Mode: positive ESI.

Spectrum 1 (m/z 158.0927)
98.0601: 2 [C5H8NO+ (loss of CH4N2O)]
112.0870: 38 [C5H10N3+ (loss of CH2O2)]
113.0711: 2 [C5H9N2O+ (loss of CH3NO)]
115.0867: 3 [C5H11N2O+ (loss of HNCO)]
116.0707: 3 [C5H10NO2+ (loss of CH2N2)]
116.0901: 1
125.0027: 1
140.0344: 2
141.0658: 2 [C6H9N2O2+ (loss of NH3)]
158.0926: 100 [C6H12N3O2+ precursor]
What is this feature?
Likely formula C6H11N3O2 ([M+H]+, ion C6H12N3O2+). Eluted at 32 s.

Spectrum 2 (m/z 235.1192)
82.0528: 2
110.0713: 20 [C5H8N3+ (loss of C6H7NO2)]
118.0863: 41 [C5H12NO2+ (loss of C6H3N3)]
138.0664: 2
162.1027: 6 [C9H12N3+ (loss of C2H3NO2)]
166.0611: 5 [C7H8N3O2+ (loss of C4H7N)]
174.9689: 1
188.9248: 1
189.1318: 2
193.9302: 2
207.1239: 4 [C10H15N4O+ (loss of CO)]
211.9406: 2
217.1085: 2 [C11H13N4O+ (loss of H2O)]
235.1192: 100 [C11H15N4O2+ precursor]
Best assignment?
Composition C11H15N4O2+; not identified further. Eluted at 33 s.

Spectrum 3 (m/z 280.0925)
86.0966: 10 [C5H12N+ (loss of C3H8NaO6P)]
104.1070: 57 [C5H14NO+ choline]
118.0863: 8 [C5H12NO2+ (loss of C3H8NaO4P)]
130.0863: 3
137.0686: 7
144.0653: 3
216.1233: 8
221.0188: 100 [C5H11NaO6P+ (piece *CCOP(=O)([O-])OCC(O)CO)]
230.1031: 8
236.1009: 17
244.1193: 7
262.1313: 17
280.0921: 42 [C8H20NNaO6P+ precursor]
Which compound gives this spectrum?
Best structure, with high confidence: Glycero-3-phosphocholine, C[N+](C)(C)CCOP(=O)([O-])OCC(O)CO (C8H20NO6P, [M+Na]+). Likely class: Glycerophospholipids. Eluted at 35 s.
Ranked candidates for C8H20NO6P [M+Na]+: 0.92 Glycero-3-phosphocholine, C[N+](C)(C)CCOP(=O)([O-])OCC(O)CO | 0.08 none of these

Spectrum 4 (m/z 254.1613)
98.0601: 3
125.0711: 3
150.0663: 3
167.1180: 8 [C9H15N2O+ (loss of C2H5N3O)]
176.0825: 3
194.1289: 17 [C10H16N3O+ (loss of CH4N2O)]
195.1128: 97 [C10H15N2O2+ (loss of CH5N3)]
222.0892: 2
237.1348: 6 [C11H17N4O2+ (loss of NH3)]
254.1612: 100 [C11H20N5O2+ precursor]
What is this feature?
Composition C11H20N5O2+; not identified further. Likely class: Carboxylic acids and derivatives. Eluted at 37 s.

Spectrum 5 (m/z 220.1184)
85.0649: 7 [C5H9O+ (loss of C4H9NO4)]
86.0963: 2
90.0550: 100 [C3H8NO2+ (loss of C6H10O3)]
95.0494: 3
98.0237: 8 [C4H4NO2+ (loss of C5H14O3)]
100.0393: 3
103.0755: 6 [C5H11O2+ (loss of C4H7NO3)]
113.0592: 2
116.0343: 17 [C4H6NO3+ (loss of C5H12O2)]
124.0393: 3
124.0758: 15 [C7H10NO+ (loss of C2H8O4)]
142.0865: 7 [C7H12NO2+ (loss of C2H6O3)]
166.0868: 3
174.1124: 4 [C8H16NO3+ (loss of CH2O2)]
184.0968: 27 [C9H14NO3+ (loss of 2 H2O)]
202.1073: 45 [C9H16NO4+ (loss of H2O)]
220.1182: 47 [C9H18NO5+ precursor]
Best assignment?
Likely formula C9H17NO5 ([M+H]+, ion C9H18NO5+). Eluted at 52 s.
Ranked candidates for C9H17NO5 [M+H]+: 0.43 pantothenic acid, CC(C)(CO)C(O)C(=O)NCCC(=O)O | 0.57 none of these

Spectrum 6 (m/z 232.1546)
85.0286: 100 [C4H5O2+ (loss of C7H17NO2)]
173.0811: 19 [C8H13O4+ (loss of C3H9N)]
186.0078: 2
232.1545: 54 [C11H22NO4+ precursor]
Annotation?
acylcarnitine; CAR 4:0; C11H21NO4; [M+H]+. Eluted at 67 s.

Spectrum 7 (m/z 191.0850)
78.0377: 5 [C2H8NS+ (loss of C5H7NO2)]
86.0022: 5
102.0373: 16 [C4H8NS+ (loss of C3H7NO2)]
102.9868: 4
103.0211: 50 [C4H7OS+ (loss of C3H8N2O)]
105.9631: 20
114.0374: 16 [C5H8NS+ (loss of C2H7NO2)]
114.0551: 100 [C5H8NO2+ (loss of C2H7NS)]
120.0478: 56 [C4H10NOS+ (loss of C3H5NO)]
131.0637: 17 [C5H11N2S+ (loss of C2H4O2)]
132.0477: 8 [C5H10NOS+ (loss of C2H5NO)]
139.9823: 8
141.8737: 5
149.0746: 38 [C5H13N2OS+ (loss of C2H2O)]
149.9529: 5
167.9767: 19
174.0583: 9 [C7H12NO2S+ (loss of NH3)]
182.8682: 5
191.0847: 57 [C7H15N2O2S+ precursor]
What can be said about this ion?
Composition C7H15N2O2S+; not identified further. Eluted at 361 s.

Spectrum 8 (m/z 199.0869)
100.0759: 6
106.9921: 5
125.0028: 12
154.0650: 5 [C11H8N+ (loss of CH3NO)]
158.0031: 7
176.0135: 4
181.0760: 100 [C12H9N2+ (loss of H2O)]
199.0867: 77 [C12H11N2O+ precursor]
Best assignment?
Likely formula C12H10N2O ([M+H]+, ion C12H11N2O+). Eluted at 376 s.
Ranked candidates for C12H10N2O [M+H]+: 0.18 OCc1nccc2c1[nH]c1ccccc12 | 0.09 9H-pyrido[3,4-b]indol-3-ylmethanol, OCc1cc2c(cn1)[nH]c1ccccc12 | 0.73 none of these

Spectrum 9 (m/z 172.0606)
80.0134: 27 [C4H2NO+ (loss of C3H8O3)]
84.9599: 2
85.0286: 13 [C4H5O2+ (loss of C3H5NO2)]
89.9401: 5
98.0237: 6 [C4H4NO2+ (loss of C3H6O2)]
107.9504: 6
112.0394: 100 [C5H6NO2+ (loss of C2H4O2)]
113.0234: 8 [C5H5O3+ (loss of C2H5NO)]
125.9611: 7
126.0551: 6 [C6H8NO2+ (loss of CH2O2)]
130.9666: 15
131.0341: 25 [C5H7O4+ (loss of C2H3N)]
140.0344: 26 [C6H6NO3+ (loss of CH4O)]
144.0656: 14 [C6H10NO3+ (loss of CO)]
148.9770: 30
158.0450: 15 [C6H8NO4+ (loss of CH2)]
172.0605: 10 [C7H10NO4+ precursor]
Best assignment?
Likely formula C7H9NO4 ([M+H]+, ion C7H10NO4+). Likely class: Carboxylic acids and derivatives. Eluted at 377 s.
Ranked candidates for C7H9NO4 [M+H]+: 0.15 dimethyl 2-cyanobutanedioate, COC(=O)CC(C#N)C(=O)OC | 0.12 dimethyl 2-isocyanobutanedioate, [C-]#[N+]C(CC(=O)OC)C(=O)OC | 0.73 none of these

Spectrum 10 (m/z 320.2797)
101.9926: 4
107.0855: 6 [C8H11+]
114.0997: 4
119.0860: 5 [C9H11+]
123.1170: 17 [C9H15+ (loss of C8H23NO4)]
125.0961: 8 [C8H13O+ (loss of C9H25NO3)]
127.1117: 6 [C8H15O+ (loss of C9H23NO3)]
133.1012: 23 [C10H13+ (loss of C7H25NO4)]
135.1168: 55 [C10H15+ (loss of C7H23NO4)]
139.1546: 4
143.1067: 100 [C8H15O2+ (loss of C9H23NO2)]
161.1329: 42 [C12H17+ (loss of C5H21NO4)]
203.1797: 96 [C15H23+ (loss of C2H15NO4)]
212.8795: 4
221.1900: 50 [C15H25O+ (loss of C2H13NO3)]
239.2015: 16 [C15H27O2+ (loss of C2H11NO2)]
252.0606: 6
Identity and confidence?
Best ion formula, uncertain: C17H38NO4+. Eluted at 388 s.

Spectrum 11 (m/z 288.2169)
93.0701: 2
95.0855: 3
105.0699: 5 [C8H9+ (loss of C7H21NO4)]
107.0855: 4 [C8H11+ (loss of C7H19NO4)]
119.0853: 8 [C9H11+ (loss of C6H19NO4)]
121.1012: 2
133.1015: 8 [C10H13+ (loss of C5H17NO4)]
143.0860: 5 [C11H11+ (loss of C4H19NO4)]
145.1009: 2
147.1165: 4
157.1015: 4 [C12H13+ (loss of C3H17NO4)]
159.1176: 8 [C12H15+ (loss of C3H15NO4)]
161.1324: 4 [C12H17+ (loss of C3H13NO4)]
173.1326: 9 [C13H17+ (loss of C2H13NO4)]
175.1487: 5 [C13H19+ (loss of C2H11NO4)]
189.1636: 13 [C14H21+ (loss of CH9NO4)]
195.1385: 8 [C12H19O2+ (loss of C3H11NO2)]
199.1485: 12 [C15H19+ (loss of H11NO4)]
205.1598: 2
217.1586: 26 [C15H21O+ (loss of H9NO3)]
235.1694: 22 [C15H23O2+ (loss of 2 H2O + NH3)]
253.1798: 100 [C15H25O3+ (loss of H2O + NH3)]
Annotation?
Likely formula C15H26O4 ([M+NH4]+, ion C15H30NO4+). Likely class: Prenol lipids. Eluted at 394 s.

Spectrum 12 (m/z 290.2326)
81.0702: 2
93.0699: 2
95.0857: 10 [C7H11+ (loss of C8H21NO4)]
105.0700: 12 [C8H9+ (loss of C7H23NO4)]
107.0856: 12 [C8H11+ (loss of C7H21NO4)]
109.1014: 9 [C8H13+ (loss of C7H19NO4)]
119.0857: 16 [C9H11+ (loss of C6H21NO4)]
121.1019: 3
123.1159: 3
125.0961: 8 [C8H13O+ (loss of C7H19NO3)]
127.1117: 41 [C8H15O+ (loss of C7H17NO3)]
133.1013: 18 [C10H13+ (loss of C5H19NO4)]
135.1172: 2
139.1114: 9 [C9H15O+ (loss of C6H17NO3)]
145.1012: 47 [C11H13+ (loss of C4H19NO4)]
147.1167: 11 [C11H15+ (loss of C4H17NO4)]
149.0963: 3
151.1119: 100 [C10H15O+ (loss of C5H17NO3)]
159.1169: 12 [C12H15+ (loss of C3H17NO4)]
161.1329: 4 [C12H17+ (loss of C3H15NO4)]
163.1121: 4
163.1483: 3
173.1326: 5 [C13H17+ (loss of C2H15NO4)]
191.1427: 3
200.9594: 2
201.1636: 34 [C15H21+ (loss of H11NO4)]
219.1745: 78 [C15H23O+ (loss of H9NO3)]
237.1850: 87 [C15H25O2+ (loss of 2 H2O + NH3)]
What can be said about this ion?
Likely formula C15H28O4 ([M+NH4]+, ion C15H32NO4+). Eluted at 406 s.

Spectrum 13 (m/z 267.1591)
81.0701: 10 [C6H9+ (loss of C9H14O4)]
93.0699: 5 [C7H9+ (loss of C8H14O4)]
95.0858: 4 [C7H11+ (loss of C8H12O4)]
105.0697: 2 [C8H9+ (loss of C7H14O4)]
109.0649: 13 [C7H9O+ (loss of C8H14O3)]
111.0805: 2 [C7H11O+ (loss of C8H12O3)]
119.0854: 3 [C9H11+ (loss of C6H12O4)]
121.0651: 3 [C8H9O+ (loss of C7H14O3)]
123.0805: 9 [C8H11O+ (loss of C7H12O3)]
133.1012: 3 [C10H13+ (loss of C5H10O4)]
137.0958: 3 [C9H13O+ (loss of C6H10O3)]
139.0760: 3 [C8H11O2+ (loss of C7H12O2)]
144.0810: 3
145.0841: 4
145.1010: 3 [C11H13+ (loss of C4H10O4)]
157.1018: 4 [C12H13+ (loss of C3H10O4)]
159.1168: 3 [C12H15+ (loss of C3H8O4)]
161.0969: 2 [C11H13O+ (loss of C4H10O3)]
175.1119: 17 [C12H15O+ (loss of C3H8O3)]
175.1487: 2 [C13H19+ (loss of C2H4O4)]
185.1324: 8 [C14H17+ (loss of CH6O4)]
201.1266: 4 [C14H17O+ (loss of CH6O3)]
203.1427: 8 [C14H19O+ (loss of CH2O2 + H2O)]
213.1277: 2 [C15H17O+ (loss of 3 H2O)]
219.1380: 4 [C14H19O2+ (loss of CH4O2)]
231.1387: 12 [C15H19O2+ (loss of 2 H2O)]
249.1492: 14 [C15H21O3+ (loss of H2O)]
267.1589: 100 [C15H23O4+ precursor]
What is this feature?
Likely formula C15H22O4 ([M+H]+, ion C15H23O4+). Eluted at 424 s.

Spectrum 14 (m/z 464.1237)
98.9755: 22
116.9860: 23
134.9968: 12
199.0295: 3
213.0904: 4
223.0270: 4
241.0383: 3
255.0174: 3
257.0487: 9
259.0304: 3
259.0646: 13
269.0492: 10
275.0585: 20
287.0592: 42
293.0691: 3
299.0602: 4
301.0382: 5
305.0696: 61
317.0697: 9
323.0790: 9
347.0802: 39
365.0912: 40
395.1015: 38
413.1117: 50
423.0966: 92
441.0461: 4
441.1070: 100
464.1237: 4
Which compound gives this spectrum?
Unknown. Eluted at 432 s.

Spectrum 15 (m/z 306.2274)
81.0702: 3
85.0649: 2
95.0856: 16 [C7H11+]
99.0803: 5 [C6H11O+]
113.0962: 3
123.0805: 12 [C8H11O+ (loss of C7H21NO4)]
123.1169: 3
133.1015: 4
135.1173: 5 [C10H15+ (loss of C5H17NO5)]
141.0910: 40 [C8H13O2+ (loss of C7H19NO3)]
159.1019: 100 [C8H15O3+ (loss of C7H17NO2)]
161.1324: 5 [C12H17+ (loss of C3H15NO5)]
199.1483: 3
217.1587: 6 [C15H21O+ (loss of H11NO4)]
235.1694: 7 [C15H23O2+ (loss of H9NO3)]
253.1799: 12 [C15H25O3+ (loss of 2 H2O + NH3)]
271.1903: 3
Annotation?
Best ion formula, uncertain: C15H32NO5+. This ion alone may not settle the call. Eluted at 433 s.

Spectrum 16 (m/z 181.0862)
79.0545: 11 [C6H7+ (loss of C4H6O3)]
81.0702: 13 [C6H9+ (loss of C4H4O3)]
91.0543: 21 [C7H7+ (loss of C3H6O3)]
93.0337: 4 [C6H5O+ (loss of C4H8O2)]
93.0700: 9 [C7H9+ (loss of C3H4O3)]
95.0491: 4 [C6H7O+ (loss of C4H6O2)]
97.0286: 4 [C5H5O2+ (loss of C5H8O)]
99.0442: 11 [C5H7O2+ (loss of C5H6O)]
105.0701: 6 [C8H9+ (loss of C2H4O3)]
107.0494: 2
107.0856: 44 [C8H11+ (loss of C2H2O3)]
109.0649: 60 [C7H9O+ (loss of C3H4O2)]
111.9686: 4
115.0544: 2
117.0701: 4 [C9H9+ (loss of CH2O2 + H2O)]
119.0494: 3
125.0964: 3
129.9795: 2
135.0804: 24 [C9H11O+ (loss of CH2O2)]
137.0598: 86 [C8H9O2+ (loss of C2H4O)]
140.0683: 17
163.0758: 14 [C10H11O2+ (loss of H2O)]
181.0862: 100 [C10H13O3+ precursor]
Annotation?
Composition C10H13O3+; not identified further. Eluted at 435 s.

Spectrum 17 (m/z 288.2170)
81.0701: 5 [C6H9+]
93.0702: 5 [C7H9+ (loss of C8H21NO4)]
95.0857: 6 [C7H11+ (loss of C8H19NO4)]
105.0698: 10 [C8H9+ (loss of C7H21NO4)]
107.0857: 7 [C8H11+ (loss of C7H19NO4)]
109.1011: 2
119.0855: 11 [C9H11+ (loss of C6H19NO4)]
121.1015: 2
133.1015: 11 [C10H13+ (loss of C5H17NO4)]
143.0858: 7 [C11H11+ (loss of C4H19NO4)]
147.1169: 9 [C11H15+ (loss of C4H15NO4)]
149.1326: 8 [C11H17+ (loss of C4H13NO4)]
157.1013: 7 [C12H13+ (loss of C3H17NO4)]
159.1167: 10 [C12H15+ (loss of C3H15NO4)]
161.1328: 13 [C12H17+ (loss of C3H13NO4)]
163.1479: 2
173.1331: 8 [C13H17+ (loss of C2H13NO4)]
175.1480: 7 [C13H19+ (loss of C2H11NO4)]
177.1277: 17 [C12H17O+ (loss of C3H13NO3)]
189.1641: 24 [C14H21+ (loss of CH9NO4)]
191.1434: 24 [C13H19O+ (loss of C2H11NO3)]
199.1481: 30 [C15H19+ (loss of H11NO4)]
205.1593: 4
217.1592: 37 [C15H21O+ (loss of H9NO3)]
235.1695: 59 [C15H23O2+ (loss of 2 H2O + NH3)]
253.1800: 100 [C15H25O3+ (loss of H2O + NH3)]
271.1905: 22 [C15H27O4+ (loss of NH3)]
What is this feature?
Composition C15H30NO4+; not identified further. Eluted at 436 s.

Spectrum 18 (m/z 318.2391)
83.0857: 6 [C6H11+]
86.0966: 25 [C5H12N+]
87.0555: 11 [C3H7N2O+]
100.1122: 5 [C6H14N+]
109.1013: 2
118.1227: 100 [C6H16NO+]
128.1071: 10 [C7H14NO+ (loss of C8H18N2O3)]
173.1287: 94 [C8H17N2O2+ (loss of C7H15NO2)]
201.1238: 8 [C9H17N2O3+ (loss of C6H15NO)]
201.1640: 3
213.1961: 3
215.1385: 5 [C10H19N2O3+ (loss of C5H13NO)]
219.1748: 7
231.2072: 5 [C12H27N2O2+ (loss of C3H5NO2)]
300.2281: 55 [C15H30N3O3+ (loss of H2O)]
Best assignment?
Likely formula C15H31N3O4 ([M+H]+, ion C15H32N3O4+). Eluted at 442 s.

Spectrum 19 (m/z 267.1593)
79.0546: 5 [C6H7+ (loss of C9H16O4)]
81.0702: 5 [C6H9+ (loss of C9H14O4)]
95.0857: 3 [C7H11+ (loss of C8H12O4)]
97.0650: 13 [C6H9O+ (loss of C9H14O3)]
107.0495: 2 [C7H7O+ (loss of C8H16O3)]
107.0859: 3 [C8H11+ (loss of C7H12O4)]
109.0649: 11 [C7H9O+ (loss of C8H14O3)]
123.0808: 19 [C8H11O+ (loss of C7H12O3)]
125.0598: 100 [C7H9O2+ (loss of C8H14O2)]
125.0962: 71 [C8H13O+ (loss of C7H10O3)]
143.0703: 4 [C7H11O3+ (loss of C8H12O)]
159.1168: 3
171.1171: 3 [C13H15+ (loss of C2H8O4)]
185.1331: 3 [C14H17+ (loss of CH6O4)]
190.7702: 2
203.1441: 4 [C14H19O+ (loss of CH2O2 + H2O)]
213.1279: 2 [C15H17O+ (loss of 3 H2O)]
231.1376: 4 [C15H19O2+ (loss of 2 H2O)]
249.1489: 100 [C15H21O3+ (loss of H2O)]
267.1590: 11 [C15H23O4+ precursor]
What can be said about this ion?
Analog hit: 7-oxabicyclo[4.1.0]hept-3-ylmethyl7-oxabicyclo[4.1.0]heptane-3-carboxylate | O=C(OCC1CCC2OC2C1)C1CCC2OC2C1 | [M+H]+ | delta +14.0157 | +CH2. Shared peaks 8, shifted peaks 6. Ion C15H23O4+, neutral C15H22O4. The scaffold is a hypothesis. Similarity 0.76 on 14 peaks. Eluted at 455 s.

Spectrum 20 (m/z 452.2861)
107.0856: 5 [C8H11+]
109.1015: 2
123.1165: 3
125.0962: 24 [C8H13O+]
127.1121: 3
133.1016: 6 [C10H13+]
135.1170: 6 [C10H15+]
143.1069: 100 [C8H15O2+]
159.1170: 9 [C12H15+]
161.1326: 5 [C12H17+]
201.1642: 7 [C15H21+]
219.1750: 18 [C15H23O+]
237.1852: 23 [C15H25O2+]
255.1956: 5 [C15H27O3+ (loss of C6H15NO6)]
Best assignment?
Likely formula C21H38O9 ([M+NH4]+, ion C21H42NO9+). Eluted at 471 s.

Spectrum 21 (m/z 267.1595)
81.0699: 3 [C6H9+ (loss of C9H14O4)]
93.0699: 7 [C7H9+ (loss of C8H14O4)]
95.0491: 2 [C6H7O+ (loss of C9H16O3)]
95.0855: 3 [C7H11+ (loss of C8H12O4)]
109.0650: 8 [C7H9O+ (loss of C8H14O3)]
109.1012: 6 [C8H13+ (loss of C7H10O4)]
111.0806: 7 [C7H11O+ (loss of C8H12O3)]
113.0597: 11 [C6H9O2+ (loss of C9H14O2)]
121.0649: 9 [C8H9O+ (loss of C7H14O3)]
137.0962: 10 [C9H13O+ (loss of C6H10O3)]
139.0756: 3 [C8H11O2+ (loss of C7H12O2)]
209.2150: 2
213.1266: 2 [C15H17O+ (loss of 3 H2O)]
223.0868: 3
249.1023: 2
249.1489: 9 [C15H21O3+ (loss of H2O)]
255.2991: 2
267.1591: 100 [C15H23O4+ precursor]
What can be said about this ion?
Composition C15H23O4+; not identified further. Eluted at 485 s.

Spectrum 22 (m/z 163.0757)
79.0545: 16 [C6H7+ (loss of C4H4O2)]
83.0495: 8 [C5H7O+ (loss of C5H4O)]
91.0543: 18 [C7H7+ (loss of C3H4O2)]
93.0698: 9 [C7H9+ (loss of C3H2O2)]
95.0492: 6 [C6H7O+ (loss of C4H4O)]
105.0701: 13 [C8H9+ (loss of C2H2O2)]
107.0493: 9 [C7H7O+ (loss of C3H4O)]
107.0856: 100 [C8H11+ (loss of C2O2)]
109.0648: 6 [C7H9O+ (loss of C3H2O)]
115.0543: 8 [C9H7+ (loss of CH4O2)]
117.0700: 23 [C9H9+ (loss of CH2O2)]
121.0285: 2
121.0652: 9 [C8H9O+ (loss of C2H2O)]
135.0806: 64 [C9H11O+ (loss of CO)]
135.1173: 2
139.9822: 7
140.0298: 6
145.0652: 4 [C10H9O+ (loss of H2O)]
163.0757: 34 [C10H11O2+ precursor]
Best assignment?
Composition C10H11O2+; not identified further. Eluted at 493 s.

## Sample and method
Organism: Fusarium culmorum
Mass spectrometer: Q-Exactive
Preparation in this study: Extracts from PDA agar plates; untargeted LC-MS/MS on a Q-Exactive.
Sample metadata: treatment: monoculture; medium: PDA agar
Data set: Fusarium - Serratia Interaction
Keywords: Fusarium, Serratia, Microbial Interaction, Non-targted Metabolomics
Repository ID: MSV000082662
